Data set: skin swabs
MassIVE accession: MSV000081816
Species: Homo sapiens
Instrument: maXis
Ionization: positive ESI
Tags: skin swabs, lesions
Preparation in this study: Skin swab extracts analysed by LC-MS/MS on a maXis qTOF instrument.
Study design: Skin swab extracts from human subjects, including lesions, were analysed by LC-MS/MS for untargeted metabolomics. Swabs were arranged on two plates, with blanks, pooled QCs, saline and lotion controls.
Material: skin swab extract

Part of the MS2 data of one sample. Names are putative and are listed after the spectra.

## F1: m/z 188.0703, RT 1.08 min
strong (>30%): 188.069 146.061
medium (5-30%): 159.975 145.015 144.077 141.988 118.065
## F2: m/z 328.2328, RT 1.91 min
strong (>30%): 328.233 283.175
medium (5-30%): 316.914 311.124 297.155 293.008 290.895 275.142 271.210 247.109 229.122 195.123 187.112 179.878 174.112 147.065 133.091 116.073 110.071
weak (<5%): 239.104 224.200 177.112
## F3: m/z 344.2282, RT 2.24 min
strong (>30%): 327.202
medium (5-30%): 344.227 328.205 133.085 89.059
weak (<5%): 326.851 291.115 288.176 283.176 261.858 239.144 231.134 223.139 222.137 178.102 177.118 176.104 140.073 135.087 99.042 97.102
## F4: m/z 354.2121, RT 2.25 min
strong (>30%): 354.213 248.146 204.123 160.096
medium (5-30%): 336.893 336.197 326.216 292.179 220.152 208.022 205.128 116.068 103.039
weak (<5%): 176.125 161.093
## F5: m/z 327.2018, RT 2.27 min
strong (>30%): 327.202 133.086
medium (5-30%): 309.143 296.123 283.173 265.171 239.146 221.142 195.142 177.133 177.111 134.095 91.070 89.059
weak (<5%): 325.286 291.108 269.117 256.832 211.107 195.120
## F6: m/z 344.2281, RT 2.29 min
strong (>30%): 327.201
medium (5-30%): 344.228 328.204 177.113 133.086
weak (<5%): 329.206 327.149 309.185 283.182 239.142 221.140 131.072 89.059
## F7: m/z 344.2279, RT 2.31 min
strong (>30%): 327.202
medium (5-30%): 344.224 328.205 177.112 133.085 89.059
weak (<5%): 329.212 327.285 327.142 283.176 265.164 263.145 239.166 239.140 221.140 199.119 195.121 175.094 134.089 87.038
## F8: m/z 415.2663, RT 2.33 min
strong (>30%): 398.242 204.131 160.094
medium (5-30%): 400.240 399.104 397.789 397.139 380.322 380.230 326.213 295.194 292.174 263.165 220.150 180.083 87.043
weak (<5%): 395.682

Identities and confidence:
F1 (188.0703): The ion is C11H10NO2+.
Fragment ions: 118.065 C8H8N+ | 146.061 C9H8NO+ | 188.069 C11H10NO2+ precursor
F2 (328.2328): No annotation.
F3 (344.2282): C14H30O8, seen as [M+NH4]+; assigned to heptaethylene glycol, OCCOCCOCCOCCOCCOCCOCCO. Likely class: Organooxygen compounds.
Fragment ions: 89.059 C4H9O2+ (piece *CCOCCO) | 133.085 C6H13O3+ (piece *CCOCCOCCO) | 327.202 C14H31O8+ | 344.227 C14H34NO8+ precursor
Structure candidates for C14H30O8 [M+NH4]+, most likely first: heptaethylene glycol, OCCOCCOCCOCCOCCOCCOCCO: 0.95 | not listed: 0.05
F4 (354.2121): C15H32NO8+; most likely C15H31NO8 as [M+H]+. No structure assigned.
Fragment ions: 103.039 C4H7O3+ | 160.096 C7H14NO3+ | 204.123 C9H18NO4+ | 220.152 C10H22NO4+ | 248.146 C11H22NO5+ | 326.216 C14H32NO7+ | 354.213 C15H32NO8+ precursor
F5 (327.2018): C14H30O8, seen as [M+H]+; assigned to heptaethylene glycol, OCCOCCOCCOCCOCCOCCOCCO. Likely class: Organooxygen compounds.
Fragment ions: 89.059 C4H9O2+ (piece *CCOCCO) | 133.086 C6H13O3+ (piece *CCOCCOCCO) | 177.111 C8H17O4+ (piece *CCOCCOCCOCCO) | 239.146 C10H23O6+ (piece *OCCOCCOCCOCCOCCO) | 283.173 C12H27O7+ | 327.202 C14H31O8+ precursor
Structure candidates for C14H30O8 [M+H]+, most likely first: heptaethylene glycol, OCCOCCOCCOCCOCCOCCOCCO: 0.95 | not listed: 0.05
F6 (344.2281): C14H30O8, seen as [M+NH4]+; assigned to heptaethylene glycol, OCCOCCOCCOCCOCCOCCOCCO. Likely class: Organooxygen compounds.
Fragment ions: 89.059 C4H9O2+ (piece *CCOCCO) | 133.086 C6H13O3+ (piece *CCOCCOCCO) | 177.113 C8H17O4+ (piece *CCOCCOCCOCCO) | 327.201 C14H31O8+ | 344.228 C14H34NO8+ precursor
Structure candidates for C14H30O8 [M+NH4]+, most likely first: heptaethylene glycol, OCCOCCOCCOCCOCCOCCOCCO: 0.97 | not listed: 0.03
F7 (344.2279): C14H30O8, seen as [M+NH4]+; assigned to heptaethylene glycol, OCCOCCOCCOCCOCCOCCOCCO. Likely class: Organooxygen compounds.
Fragment ions: 89.059 C4H9O2+ (piece *CCOCCO) | 133.085 C6H13O3+ (piece *CCOCCOCCO) | 177.112 C8H17O4+ (piece *CCOCCOCCOCCO) | 327.202 C14H31O8+ | 344.224 C14H34NO8+ precursor
Structure candidates for C14H30O8 [M+NH4]+, most likely first: heptaethylene glycol, OCCOCCOCCOCCOCCOCCOCCO: 0.96 | not listed: 0.04
F8 (415.2663): The ion is C17H39N2O9+. Another ion of the same compound would help confirm this.
Fragment ions: 87.043 C4H7O2+ | 326.213 C14H32NO7+ | 380.230 C17H34NO8+ | 398.242 C17H36NO9+
